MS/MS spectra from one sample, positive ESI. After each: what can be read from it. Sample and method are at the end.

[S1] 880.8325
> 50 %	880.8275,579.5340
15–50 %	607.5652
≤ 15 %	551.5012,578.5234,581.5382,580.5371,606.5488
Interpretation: triacylglycerol; TG 52:0; C55H106O6; [M+NH4]+. RT 12.1 min.
Peaks:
  551.5012 = C35H67O4+
  579.5340 = C37H71O4+
  607.5652 = C39H75O4+
  880.8275 = precursor

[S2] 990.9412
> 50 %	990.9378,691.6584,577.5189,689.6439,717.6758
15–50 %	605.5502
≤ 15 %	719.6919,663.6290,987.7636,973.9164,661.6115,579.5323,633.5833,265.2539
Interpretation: Level 3: TG 60:1 | C63H120O6 | [M+NH4]+. RT 11.9 min.
Peaks:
  577.5189 = C37H69O4+
  605.5502 = C39H73O4+
  661.6115 = C43H81O4+
  663.6290 = C43H83O4+
  689.6439 = C45H85O4+
  691.6584 = C45H87O4+
  717.6758 = C47H89O4+
  719.6919 = C47H91O4+
  973.9164 = C63H121O6+ loss of NH3
  990.9378 = precursor

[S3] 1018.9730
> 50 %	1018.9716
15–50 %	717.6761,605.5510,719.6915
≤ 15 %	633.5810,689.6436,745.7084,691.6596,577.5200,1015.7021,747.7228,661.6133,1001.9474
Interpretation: Level 3: TG 62:1 | C65H124O6 | [M+NH4]+. Sum composition; the individual chains are not resolved. RT 12.3 min.
Peaks:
  577.5200 = C37H69O4+
  605.5510 = C39H73O4+
  633.5810 = C41H77O4+
  689.6436 = C45H85O4+
  691.6596 = C45H87O4+
  717.6761 = C47H89O4+
  719.6915 = C47H91O4+
  745.7084 = C49H93O4+
  1018.9716 = precursor

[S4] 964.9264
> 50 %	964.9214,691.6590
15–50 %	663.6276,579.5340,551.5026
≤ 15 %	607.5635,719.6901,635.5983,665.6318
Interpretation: [M+NH4]+ of TG 58:0, C61H118O6 (rule-based lipid annotation). RT 11.9 min.
Peaks:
  551.5026 = C35H67O4+
  579.5340 = C37H71O4+
  607.5635 = C39H75O4+
  663.6276 = C43H83O4+
  691.6590 = C45H87O4+
  964.9214 = precursor

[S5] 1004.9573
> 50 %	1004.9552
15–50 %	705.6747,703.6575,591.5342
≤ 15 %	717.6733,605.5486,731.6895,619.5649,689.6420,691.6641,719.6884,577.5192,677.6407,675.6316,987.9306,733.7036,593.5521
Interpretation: triacylglycerol; TG 61:1; C64H122O6; [M+NH4]+. RT 12.1 min.
Peaks:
  577.5192 = C37H69O4+
  591.5342 = C38H71O4+
  605.5486 = C39H73O4+
  619.5649 = C40H75O4+
  675.6316 = C44H83O4+
  689.6420 = C45H85O4+
  691.6641 = C45H87O4+
  703.6575 = C46H87O4+
  705.6747 = C46H89O4+
  717.6733 = C47H89O4+
  719.6884 = C47H91O4+
  731.6895 = C48H91O4+
  1004.9552 = precursor

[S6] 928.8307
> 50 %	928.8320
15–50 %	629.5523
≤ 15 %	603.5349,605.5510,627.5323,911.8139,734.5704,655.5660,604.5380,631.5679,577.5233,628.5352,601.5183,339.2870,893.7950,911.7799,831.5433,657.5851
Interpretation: Level 3: TG 56:4 | C59H106O6 | [M+NH4]+. Sum composition; the individual chains are not resolved. RT 13.4 min.
Peaks:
  577.5233 = C37H69O4+
  601.5183 = C39H69O4+
  603.5349 = C39H71O4+
  605.5510 = C39H73O4+
  627.5323 = C41H71O4+
  629.5523 = C41H73O4+
  631.5679 = C41H75O4+
  655.5660 = C43H75O4+
  893.7950 = C59H105O5+ loss of H2O + NH3
  911.8139 = C59H107O6+ loss of NH3
  928.8320 = precursor

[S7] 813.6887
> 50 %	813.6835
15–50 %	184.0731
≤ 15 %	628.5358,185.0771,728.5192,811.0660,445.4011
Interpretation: Level 3: SM 42:2;O2 | C47H93N2O6P | [M+H]+. RT 13.0 min.
Peaks:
  184.0731 = C5H15NO4P+
  813.6835 = precursor

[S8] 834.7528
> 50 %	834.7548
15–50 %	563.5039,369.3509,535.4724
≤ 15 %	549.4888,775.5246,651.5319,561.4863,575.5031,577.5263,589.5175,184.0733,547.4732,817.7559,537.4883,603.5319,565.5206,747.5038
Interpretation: [M+NH4]+ of TG 49:2, C52H96O6 (rule-based lipid annotation). RT 13.1 min.
Peaks:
  369.3509 = C27H45+
  535.4724 = C34H63O4+
  537.4883 = C34H65O4+
  547.4732 = C35H63O4+
  549.4888 = C35H65O4+
  561.4863 = C36H65O4+
  563.5039 = C36H67O4+
  565.5206 = C36H69O4+
  575.5031 = C37H67O4+
  589.5175 = C38H69O4+
  817.7559 = C52H99NO5+•
  834.7548 = precursor

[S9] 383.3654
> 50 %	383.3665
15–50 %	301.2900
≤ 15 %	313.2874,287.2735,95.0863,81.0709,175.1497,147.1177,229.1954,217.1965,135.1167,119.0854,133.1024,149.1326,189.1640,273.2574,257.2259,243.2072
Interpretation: Composition C28H47+; not identified further. RT 12.3 min.
Peaks:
  81.0709 = C6H9+
  95.0863 = C7H11+
  119.0854 = C9H11+
  133.1024 = C10H13+
  135.1167 = C10H15+
  147.1177 = C11H15+
  149.1326 = C11H17+
  189.1640 = C14H21+
  217.1965 = C16H25+
  229.1954 = C17H25+
  257.2259 = C19H29+
  273.2574 = C20H33+
  287.2735 = C21H35+ loss of C7H12
  301.2900 = C22H37+ loss of C6H10
  383.3665 = precursor

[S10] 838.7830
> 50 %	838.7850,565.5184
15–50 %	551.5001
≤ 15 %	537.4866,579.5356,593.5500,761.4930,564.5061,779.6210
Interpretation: Level 3: TG 49:0 | C52H100O6 | [M+NH4]+. RT 11.9 min.
Peaks:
  537.4866 = C34H65O4+
  565.5184 = C36H69O4+
  579.5356 = C37H71O4+
  838.7850 = precursor

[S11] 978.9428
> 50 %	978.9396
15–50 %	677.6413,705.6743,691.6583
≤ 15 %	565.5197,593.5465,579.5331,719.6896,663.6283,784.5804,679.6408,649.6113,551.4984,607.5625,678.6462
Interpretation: [M+NH4]+ of TG 59:0, C62H120O6 (rule-based lipid annotation). RT 12.1 min.
Peaks:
  565.5197 = C36H69O4+
  579.5331 = C37H71O4+
  649.6113 = C42H81O4+
  663.6283 = C43H83O4+
  677.6413 = C44H85O4+
  691.6583 = C45H87O4+
  705.6743 = C46H89O4+
  719.6896 = C47H91O4+
  978.9396 = precursor

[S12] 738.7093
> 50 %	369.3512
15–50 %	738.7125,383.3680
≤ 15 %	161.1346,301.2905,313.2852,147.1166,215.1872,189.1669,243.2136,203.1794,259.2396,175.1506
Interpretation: cholesteryl ester; CE 23:1; C50H88O2; [M+NH4]+. RT 11.8 min.
Peaks:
  369.3512 = C27H45+
  383.3680 = C28H47+
  738.7125 = precursor

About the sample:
Source: Homo sapiens
Run details: method: positive mode QTOF; strain: Huh-7; material: cultured liver cells
Project: Metabolomics Workbench ST000665 - GNPS - Nonalcoholic fatty liver disease (NAFLD) Studies
